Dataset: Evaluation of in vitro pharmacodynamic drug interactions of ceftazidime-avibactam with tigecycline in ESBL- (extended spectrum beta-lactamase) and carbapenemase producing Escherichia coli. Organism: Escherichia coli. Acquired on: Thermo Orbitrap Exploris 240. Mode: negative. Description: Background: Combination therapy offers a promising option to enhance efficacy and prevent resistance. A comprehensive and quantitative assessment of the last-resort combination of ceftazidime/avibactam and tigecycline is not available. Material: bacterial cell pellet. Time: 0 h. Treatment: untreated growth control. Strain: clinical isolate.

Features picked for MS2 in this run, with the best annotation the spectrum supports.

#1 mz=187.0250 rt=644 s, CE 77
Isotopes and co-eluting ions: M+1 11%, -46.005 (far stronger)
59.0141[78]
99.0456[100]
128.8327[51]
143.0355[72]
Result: Ion formula C7H7O6-; adduct and structure open. Estimated probability 1.00.
Peak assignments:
- 59.0141 = C2H3O2-
- 99.0456 = C5H7O2- (C2O4 lost)
- 143.0355 = C6H7O4- (CO2 lost)

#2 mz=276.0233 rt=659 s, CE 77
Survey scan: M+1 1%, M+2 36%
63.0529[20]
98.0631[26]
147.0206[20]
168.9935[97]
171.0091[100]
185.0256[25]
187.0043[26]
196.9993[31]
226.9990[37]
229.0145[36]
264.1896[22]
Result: Unknown.

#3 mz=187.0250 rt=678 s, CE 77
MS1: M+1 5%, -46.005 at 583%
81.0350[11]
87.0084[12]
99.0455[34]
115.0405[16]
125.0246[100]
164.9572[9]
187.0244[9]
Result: Ion formula C7H7O6-; adduct and structure open. Estimated probability 1.00.
Peak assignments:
- 81.0350 = C5H5O-
- 87.0084 = C3H3O3-
- 99.0455 = C5H7O2- (C2O4 lost)
- 115.0405 = C5H7O3- (C2O3 lost)
- 125.0246 = C6H5O3- (CH2O3 lost)
- 187.0244 = C7H7O6- (precursor)

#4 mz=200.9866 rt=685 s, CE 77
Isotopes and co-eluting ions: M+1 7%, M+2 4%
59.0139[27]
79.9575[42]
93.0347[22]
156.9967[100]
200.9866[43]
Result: Ion C7H5O5S-, likely [M-H]- of C7H6O5S; structure open. Likely class: Benzene and substituted derivatives. Estimated probability 0.98.
Peak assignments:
- 93.0347 = C6H5O-
- 156.9967 = C6H5O3S- (CO2 lost)
- 200.9866 = C7H5O5S- (precursor)
Structure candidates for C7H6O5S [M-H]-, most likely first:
- 4-sulfobenzoic acid, O=C(O)c1ccc(S(=O)(=O)O)cc1 (0.27)
- 3-Sulfobenzoic acid, O=C(O)c1cccc(S(=O)(=O)O)c1 (0.08)
- 2-sulfobenzoic acid, O=C(O)c1ccccc1S(=O)(=O)O (0.08)
- other (0.57)

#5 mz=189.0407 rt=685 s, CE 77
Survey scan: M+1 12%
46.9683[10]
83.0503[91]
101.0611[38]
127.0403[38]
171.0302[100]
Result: Ion C7H9O6-, likely [M-H]- of C7H10O6; structure open. Estimated probability 0.94.
Peak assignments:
- 83.0503 = C5H7O-
- 101.0611 = C5H9O2- (C2O4 lost)
- 127.0403 = C6H7O3- (CH2O3 lost)
- 171.0302 = C7H7O5- (H2O lost)
Structure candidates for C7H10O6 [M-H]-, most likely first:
- 3-carboxyadipic acid, O=C(O)CCC(CC(=O)O)C(=O)O (0.37)
- 2-[(E)-3-hydroperoxyprop-2-enyl]butanedioic acid, O=C(O)CC(CC=COO)C(=O)O (0.03)
- other (0.60)

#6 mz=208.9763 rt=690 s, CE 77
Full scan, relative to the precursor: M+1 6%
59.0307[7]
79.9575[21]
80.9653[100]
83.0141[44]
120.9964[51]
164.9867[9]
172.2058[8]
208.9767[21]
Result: Ion C5H5O7S-, likely [M-H]- of C5H6O7S; structure open. Estimated probability 0.98.
Peak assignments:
- 80.9653 = HO3S-
- 83.0141 = C4H3O2-
- 120.9964 = C3H5O3S- (C2O4 lost)
- 164.9867 = C4H5O5S- (CO2 lost)
- 208.9767 = C5H5O7S- (precursor)
Structure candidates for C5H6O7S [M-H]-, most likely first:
- 2-(sulfomethyl)but-2-enedioic acid, O=C(O)C=C(CS(=O)(=O)O)C(=O)O (0.20)
- O=C(O)C=C(CC(=O)O)S(=O)(=O)O (in silico) (0.06)
- other (0.74)

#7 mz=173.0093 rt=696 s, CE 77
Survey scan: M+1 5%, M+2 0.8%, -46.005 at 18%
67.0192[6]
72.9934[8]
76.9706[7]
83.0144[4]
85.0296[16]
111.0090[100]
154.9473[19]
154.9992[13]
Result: Ion formula C6H5O6-; adduct and structure open. Estimated probability 1.00.
Peak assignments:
- 67.0192 = C4H3O-
- 72.9934 = C2HO3-
- 85.0296 = C4H5O2- (C2O4 lost)
- 111.0090 = C5H3O3- (CH2O3 lost)

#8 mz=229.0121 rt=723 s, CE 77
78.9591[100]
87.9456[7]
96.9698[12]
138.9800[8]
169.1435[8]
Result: Ion C5H10O8P-, likely [M-H]- of C5H11O8P; structure open. Estimated probability 0.92.
Peak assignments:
- 78.9591 = O3P-
- 96.9698 = H2O4P-
- 138.9800 = C2H4O5P- (C3H6O3 lost)
Structure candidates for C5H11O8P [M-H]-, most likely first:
- Ribulose 5-phosphate, O=C(CO)C(O)C(O)COP(=O)(O)O (0.16)
- Ribose 5-phosphate, O=P(O)(O)OCC1OC(O)C(O)C1O (0.09)
- ribose 1-phosphate, O=P(O)(O)OC1OC(CO)C(O)C1O (0.05)
- other (0.70)
